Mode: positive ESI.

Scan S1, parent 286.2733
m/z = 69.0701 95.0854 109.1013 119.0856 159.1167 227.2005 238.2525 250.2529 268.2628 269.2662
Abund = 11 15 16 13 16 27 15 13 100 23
label = [C5H9+] [C7H11+] [C8H13+] [C9H11+] - [C14H27O2+] [C16H32N+] [C17H32N+] [C17H34NO+] -
Interpretation: Ion C17H36NO2+, likely [M+H]+ of C17H35NO2; structure open. Eluted at 291 s.

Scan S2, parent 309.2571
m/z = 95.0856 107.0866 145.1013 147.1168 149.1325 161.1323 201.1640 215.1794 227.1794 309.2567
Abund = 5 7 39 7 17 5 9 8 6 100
label = [C7H11+] [C8H11+] [C11H13+] [C11H15+] [C11H17+] [C12H17+] [C15H21+] [C16H23+] [C17H23+] [C23H33+ precursor]
Interpretation: Ion formula C23H33+; adduct and structure open. Possibly formed in the source. Eluted at 289 s.

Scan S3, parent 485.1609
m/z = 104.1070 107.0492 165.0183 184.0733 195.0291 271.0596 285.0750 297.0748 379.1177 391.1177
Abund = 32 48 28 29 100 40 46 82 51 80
label = - [C7H7O+] [C8H5O4+] [C9H12O4+•] [C9H7O5+] [C15H11O5+] [C16H13O5+] [C17H13O5+] [C22H19O6+] [C23H19O6+]
Interpretation: Ion C29H25O7+, likely [M+H]+ of C29H24O7; structure open. Class: Diarylheptanoids. Eluted at 302 s.

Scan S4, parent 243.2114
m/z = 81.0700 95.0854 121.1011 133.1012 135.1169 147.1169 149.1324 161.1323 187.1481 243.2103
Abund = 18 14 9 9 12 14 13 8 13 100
label = [C6H9+] [C7H11+] [C9H13+] [C10H13+] [C10H15+] [C11H15+] [C11H17+] [C12H17+] [C14H19+] [C18H27+ precursor]
Interpretation: Ion formula C18H27+; adduct and structure open. Eluted at 301 s.

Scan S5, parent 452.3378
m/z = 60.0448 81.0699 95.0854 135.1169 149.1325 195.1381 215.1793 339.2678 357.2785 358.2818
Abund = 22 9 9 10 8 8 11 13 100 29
label = - [C6H9+] [C7H11+] [C10H15+] [C11H17+] [C12H19O2+] [C16H23+] [C24H35O+] [C24H37O2+] -
Interpretation: Ion formula C26H46NO5+; adduct and structure open. Class: Steroids and steroid derivatives. Eluted at 300 s.

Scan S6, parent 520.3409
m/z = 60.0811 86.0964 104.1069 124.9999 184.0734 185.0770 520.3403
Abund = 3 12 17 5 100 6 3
label = - [C5H12N+] [C5H14NO+] [C2H6O4P+] [C5H15NO4P+] - [C26H51NO7P+ precursor]
Interpretation: Fragments are those of a lysophosphatidylcholine. Mass fits LPC 18:2, C26H50NO7P, as [M+H]+. Eluted at 304 s.

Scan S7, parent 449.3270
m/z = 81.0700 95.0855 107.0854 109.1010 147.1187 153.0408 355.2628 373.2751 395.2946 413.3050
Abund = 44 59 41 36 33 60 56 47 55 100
label = [C6H9+] [C7H11+] [C8H11+] [C8H13+] - - [C24H35O2+] [C24H37O3+] [C27H39O2+] [C27H41O3+]
Interpretation: Ion formula C27H45O5+; adduct and structure open. Class: Steroids and steroid derivatives. Eluted at 284 s.

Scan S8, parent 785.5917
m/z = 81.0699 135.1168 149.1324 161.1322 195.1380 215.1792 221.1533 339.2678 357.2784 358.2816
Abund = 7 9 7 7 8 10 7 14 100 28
label = [C6H9+] [C10H15+] [C11H17+] [C12H17+] [C12H19O2+] [C16H23+] [C14H21O2+] [C24H35O+] [C24H37O2+] -
Interpretation: Ion formula C48H81O8+; adduct and structure open. Class: Steroids and steroid derivatives. Eluted at 301 s.
Structure candidates for C24H40O4 [2M+H]+, most likely first: Deoxycholic acid, CC(CCC(=O)O)C1CCC2C3CCC4CC(O)CCC4(C)C3CC(O)C12C: 0.30 | ChenoDeoxyCholic acid, CC(CCC(=O)O)C1CCC2C3C(O)CC4CC(O)CCC4(C)C3CCC12C: 0.13 | Hyodeoxycholic acid, CC(CCC(=O)O)C1CCC2C3CC(O)C4CC(O)CCC4(C)C3CCC12C: 0.05 | CC(CCC(=O)O)C1CCC2C3CCC4CC(O)CCC4(C)C3C(O)CC12C: 0.04 | 1beta,3alpha-Dihydroxy-5beta-cholan-24-oic Acid, CC(CCC(=O)O)C1CCC2C3CCC4CC(O)CC(O)C4(C)C3CCC12C: 0.03 | not listed: 0.45

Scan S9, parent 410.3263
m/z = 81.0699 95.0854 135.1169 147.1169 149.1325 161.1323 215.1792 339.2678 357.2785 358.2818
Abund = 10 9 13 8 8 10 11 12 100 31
label = [C6H9+] [C7H11+] [C10H15+] [C11H15+] [C11H17+] [C12H17+] [C16H23+] [C24H35O+] [C24H37O2+] -
Interpretation: C24H40O4, seen as [M+NH4]+. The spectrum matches Deoxycholic acid, CC(CCC(=O)O)C1CCC2C3CCC4CC(O)CCC4(C)C3CC(O)C12C (MSI level 2). Could also be ChenoDeoxyCholic acid (CC(CCC(=O)O)C1CCC2C3C(O)CC4CC(O)CCC4(C)C3CCC12C). Belongs to Lipids and lipid-like molecules > Steroids and steroid derivatives. Eluted at 298 s.

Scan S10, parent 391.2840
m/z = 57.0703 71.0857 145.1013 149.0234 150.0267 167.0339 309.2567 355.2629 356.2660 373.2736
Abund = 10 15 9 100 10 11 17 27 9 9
label = [C4H9+] [C5H11+] [C11H13+] [C8H5O3+] - [C8H7O4+] [C23H33+] [C24H35O2+] - [C24H37O3+]
Interpretation: Ion formula C24H39O4+; adduct and structure open. Class: Steroids and steroid derivatives. Eluted at 304 s.

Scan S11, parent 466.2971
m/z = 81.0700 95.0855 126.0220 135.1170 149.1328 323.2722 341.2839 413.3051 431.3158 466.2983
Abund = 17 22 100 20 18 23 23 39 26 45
label = [C6H9+] [C7H11+] [C2H8NO3S+] [C10H15+] [C11H17+] [C24H35+] [C24H37O+] - - [C26H44NO4S+ precursor]
Interpretation: Ion formula C26H44NO4S+; adduct and structure open. Class: Steroids and steroid derivatives. Eluted at 283 s.

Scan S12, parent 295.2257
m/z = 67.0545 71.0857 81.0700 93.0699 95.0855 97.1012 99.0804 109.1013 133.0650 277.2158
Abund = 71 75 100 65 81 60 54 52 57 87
label = [C5H7+] [C5H11+] [C6H9+] [C7H9+] [C7H11+] [C7H13+] [C6H11O+] [C8H13+] [C9H9O+] [C18H29O2+]
Interpretation: Ion formula C18H31O3+; adduct and structure open. Eluted at 296 s.

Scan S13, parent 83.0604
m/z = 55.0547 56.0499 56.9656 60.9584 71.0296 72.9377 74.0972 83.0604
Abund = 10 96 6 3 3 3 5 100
label = - [C3H6N+] - - - - - [C4H7N2+ precursor]
Interpretation: Ion C4H7N2+, likely [M+H]+ of C4H6N2; structure open. Eluted at 306 s.
Structure candidates for C4H6N2 [M+H]+, most likely first: Fomepizole, Cc1cn[nH]c1: 0.48 | 4-methylimidazole, Cc1cnc[nH]1: 0.06 | not listed: 0.46

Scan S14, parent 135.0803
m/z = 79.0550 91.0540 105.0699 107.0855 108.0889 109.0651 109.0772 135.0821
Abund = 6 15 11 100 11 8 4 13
label = [C6H7+] [C7H7+] [C8H9+] [C8H11+] - [C7H9O+] - -
Interpretation: Ion formula C9H11O+; adduct and structure open. Class: Benzene and substituted derivatives. Possibly formed in the source. Eluted at 295 s.

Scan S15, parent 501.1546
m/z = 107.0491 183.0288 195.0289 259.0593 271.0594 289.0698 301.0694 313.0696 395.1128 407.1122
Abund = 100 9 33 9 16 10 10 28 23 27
label = [C7H7O+] [C8H7O5+] [C9H7O5+] [C14H11O5+] [C15H11O5+] [C15H13O6+] [C16H13O6+] [C17H13O6+] [C22H19O7+] [C23H19O7+]
Interpretation: Ion C29H25O8+, likely [M+H]+ of C29H24O8; structure open. Class: Diarylheptanoids. Eluted at 280 s.
Structure candidates for C29H24O8 [M+H]+, most likely first: gericudranin D, O=C1c2c(O)c(Cc3ccc(O)cc3)c(O)c(Cc3ccc(O)cc3)c2OC(c2ccc(O)cc2)C1O: 0.13 | not listed: 0.87

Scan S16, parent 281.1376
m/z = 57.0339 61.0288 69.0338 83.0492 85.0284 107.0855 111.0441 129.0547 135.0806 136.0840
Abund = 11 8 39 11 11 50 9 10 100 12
label = [C3H5O+] [C2H5O2+] [C4H5O+] [C5H7O+] [C4H5O2+] [C8H11+] [C6H7O2+] [C6H9O3+] [C9H11O+] -
Interpretation: Ion formula C15H21O5+; adduct and structure open. Eluted at 294 s.
Structure candidates for C15H22O6 [M+H-H2O]+, most likely first: Cc1ccc(C2OC(CO)C(O)C(C(O)CO)O2)cc1C: 0.27 | Cc1ccc(C2OCC(O)C(C(O)C(O)CO)O2)cc1C: 0.09 | Cc1ccc(C2OCC(O)C(C(O)C(O)CO)O2)c(C)c1: 0.07 | not listed: 0.57

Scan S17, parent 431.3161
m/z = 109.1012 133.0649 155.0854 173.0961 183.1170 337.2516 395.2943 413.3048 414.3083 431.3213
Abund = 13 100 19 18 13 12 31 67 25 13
label = [C8H13+] [C9H9O+] [C12H11+] [C12H13O+] [C14H15+] [C24H33O+] [C27H39O2+] [C27H41O3+] - -
Interpretation: Ion formula C27H43O4+; adduct and structure open. Eluted at 278 s.

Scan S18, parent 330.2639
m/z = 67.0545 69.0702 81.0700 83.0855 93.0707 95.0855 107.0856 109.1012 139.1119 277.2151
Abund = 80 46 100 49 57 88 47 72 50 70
label = [C5H7+] [C5H9+] [C6H9+] [C6H11+] [C7H9+] [C7H11+] [C8H11+] [C8H13+] [C9H15O+] [C18H29O2+]
Interpretation: Ion formula C18H36NO4+; adduct and structure open. Eluted at 297 s.

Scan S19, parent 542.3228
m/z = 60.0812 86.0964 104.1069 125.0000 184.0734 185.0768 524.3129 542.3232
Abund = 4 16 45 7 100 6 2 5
label = [C3H10N+] [C5H12N+] [C5H14NO+] [C2H6O4P+] [C5H15NO4P+] - - [C28H49NO7P+ precursor]
Interpretation: [M+H]+ of LPC 20:5, C28H48NO7P (rule-based lipid annotation). The chain is known only by its carbons and double bonds. Eluted at 297 s.

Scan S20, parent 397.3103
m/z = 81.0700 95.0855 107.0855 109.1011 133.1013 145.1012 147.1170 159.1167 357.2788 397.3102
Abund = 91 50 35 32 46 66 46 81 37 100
label = [C6H9+] [C7H11+] [C8H11+] [C8H13+] [C10H13+] [C11H13+] [C11H15+] [C12H15+] [C24H37O2+] [C27H41O2+ precursor]
Interpretation: Ion formula C27H41O2+; adduct and structure open. Class: Steroids and steroid derivatives. Eluted at 285 s.
Structure candidates, most likely first: 3beta,7alpha-Dihydroxy-5-cholestenoate, CC(CCCC(C)C1CCC2C3C(O)C=C4CC(O)CCC4(C)C3CCC12C)C(=O)O as [M+H-2H2O]+: 0.22 | CC(CCCC(C)C1CCC2C3C=CC4=CC(O)CCC4(C)C3CCC12C)C(=O)O as [M+H-H2O]+: 0.04 | 3beta,4beta-dihydroxycholest-5-en-26-oate, CC(CCCC(C)C1CCC2C3CC=C4C(O)C(O)CCC4(C)C3CCC12C)C(=O)O as [M+H-2H2O]+: 0.04 | not listed: 0.70

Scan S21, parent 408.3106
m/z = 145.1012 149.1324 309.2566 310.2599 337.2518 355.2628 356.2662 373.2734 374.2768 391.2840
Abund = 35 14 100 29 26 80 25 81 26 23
label = [C11H13+] [C11H17+] [C23H33+] - [C24H33O+] [C24H35O2+] - [C24H37O3+] - [C24H39O4+]
Interpretation: Formula C24H38O4, ion [M+NH4]+. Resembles 12-Ketolithocholic acid (CC(CCC(=O)O)C1CCC2C3CCC4CC(O)CCC4(C)C3CC(=O)C12C) but not peak for peak; possibly an isomer. Compound class: Lipids and lipid-like molecules > Steroids and steroid derivatives. Eluted at 288 s.

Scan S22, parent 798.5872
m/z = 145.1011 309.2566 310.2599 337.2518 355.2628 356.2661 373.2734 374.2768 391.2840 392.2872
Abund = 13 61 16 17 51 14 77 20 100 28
label = [C11H13+] [C23H33+] - [C24H33O+] [C24H35O2+] - [C24H37O3+] - [C24H39O4+] -
Interpretation: Ion formula C48H80NO8+; adduct and structure open. This ion alone may not settle the call. Eluted at 288 s.

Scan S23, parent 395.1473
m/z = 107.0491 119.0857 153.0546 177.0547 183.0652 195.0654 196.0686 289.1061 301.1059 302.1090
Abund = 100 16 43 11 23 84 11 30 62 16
label = [C7H7O+] [C9H11+] [C8H9O3+] [C10H9O3+] [C9H11O4+] [C10H11O4+] - [C16H17O5+] [C17H17O5+] -
Interpretation: Ion C23H23O6+, likely [M+H]+ of C23H22O6; structure open. Class: Diarylheptanoids. Eluted at 296 s.
Structure candidates for C23H22O6 [M+H]+, most likely first: COc1cc(O)c(Cc2ccccc2O)c(O)c1C(=O)CCc1ccc(O)cc1: 0.47 | not listed: 0.53

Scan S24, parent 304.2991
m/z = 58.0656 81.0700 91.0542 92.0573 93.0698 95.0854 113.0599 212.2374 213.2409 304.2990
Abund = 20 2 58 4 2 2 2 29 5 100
label = [C3H8N+] - [C7H7+] - - - - [C14H30N+] - [C21H38N+ precursor]
Interpretation: Benzododecinium, CCCCCCCCCCCC[N+](C)(C)Cc1ccccc1 or a close isomer (C21H38N, [M]+). Class: Benzene and substituted derivatives. Eluted at 306 s.
Structure candidates for C21H38N [M]+, most likely first: Benzododecinium, CCCCCCCCCCCC[N+](C)(C)Cc1ccccc1: 0.95 | not listed: 0.05

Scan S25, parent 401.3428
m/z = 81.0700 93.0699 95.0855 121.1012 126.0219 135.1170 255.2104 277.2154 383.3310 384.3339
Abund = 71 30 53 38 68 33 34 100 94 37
label = [C6H9+] [C7H9+] [C7H11+] [C9H13+] - [C10H15+] [C19H27+] [C18H29O2+] [C27H43O+] -
Interpretation: Ion formula C27H45O2+; adduct and structure open. Eluted at 281 s.

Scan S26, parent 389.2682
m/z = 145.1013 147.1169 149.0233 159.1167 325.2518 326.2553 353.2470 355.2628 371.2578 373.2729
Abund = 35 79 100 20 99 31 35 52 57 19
label = [C11H13+] [C11H15+] [C8H5O3+] [C12H15+] [C23H33O+] - [C24H33O2+] - [C24H35O3+] -
Interpretation: Ion formula C24H37O4+; adduct and structure open. Class: Steroids and steroid derivatives. Eluted at 294 s.

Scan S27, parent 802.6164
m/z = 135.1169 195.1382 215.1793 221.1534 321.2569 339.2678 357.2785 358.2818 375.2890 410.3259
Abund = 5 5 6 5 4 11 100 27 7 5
label = [C10H15+] [C12H19O2+] [C16H23+] [C14H21O2+] [C24H33+] [C24H35O+] [C24H37O2+] - [C24H39O3+] [C24H44NO4+]
Interpretation: Ion formula C48H84NO8+; adduct and structure open. This ion alone may not settle the call. Eluted at 299 s.

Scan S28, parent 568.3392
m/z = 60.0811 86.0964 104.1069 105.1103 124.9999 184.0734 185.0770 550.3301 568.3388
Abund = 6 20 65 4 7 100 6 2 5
label = [C3H10N+] [C5H12N+] [C5H14NO+] - [C2H6O4P+] [C5H15NO4P+] - - [C30H51NO7P+ precursor]
Interpretation: Level 3: LPC 22:6 | C30H50NO7P | [M+H]+. Eluted at 306 s.

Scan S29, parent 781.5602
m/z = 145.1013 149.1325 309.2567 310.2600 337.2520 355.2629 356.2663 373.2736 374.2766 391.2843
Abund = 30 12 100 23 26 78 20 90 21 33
label = [C11H13+] [C11H17+] [C23H33+] - [C24H33O+] [C24H35O2+] - [C24H37O3+] - [C24H39O4+]
Interpretation: Ion formula C48H77O8+; adduct and structure open. Class: Steroids and steroid derivatives. Eluted at 289 s.

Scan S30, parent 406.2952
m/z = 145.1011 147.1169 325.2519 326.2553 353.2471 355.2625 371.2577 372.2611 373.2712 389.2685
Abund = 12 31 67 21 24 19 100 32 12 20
label = [C11H13+] [C11H15+] [C23H33O+] - [C24H33O2+] - [C24H35O3+] - - [C24H37O4+]
Interpretation: Ion C24H40NO4+, likely [M+NH4]+ of C24H36O4; structure open. Class: Steroids and steroid derivatives. Eluted at 292 s.
Structure candidates for C24H36O4 [M+NH4]+, most likely first: 3,12-Diketocholanic acid, CC(CCC(=O)O)C1CCC2C3CCC4CC(=O)CCC4(C)C3CC(=O)C12C: 0.45 | 3,7-Diketocholanic acid, CC(CCC(=O)O)C1CCC2C3C(=O)CC4CC(=O)CCC4(C)C3CCC12C: 0.07 | not listed: 0.48

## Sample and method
Organism or sample type: Mus musculus
Acquired on: Q-Exactive
Study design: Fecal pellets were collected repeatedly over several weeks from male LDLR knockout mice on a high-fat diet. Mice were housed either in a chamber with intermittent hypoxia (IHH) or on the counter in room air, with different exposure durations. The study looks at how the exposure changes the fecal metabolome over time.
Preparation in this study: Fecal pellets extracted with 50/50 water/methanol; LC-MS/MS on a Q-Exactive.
Material: feces
Latitude and longitude as deposited: 32.84 N, 117.26 W
Medium: high-fat diet
Dose: 8 weeks
Cage: 1
Setting: In chamber
Extract: 50/50 water/methanol
Genotype: LDLR knockout
Time: collection 15
Treatment: intermittent hypoxia (IHH)
Data set: Mouse Fecal Metabolites
Tags: Mouse, Fecal, Feces
Repository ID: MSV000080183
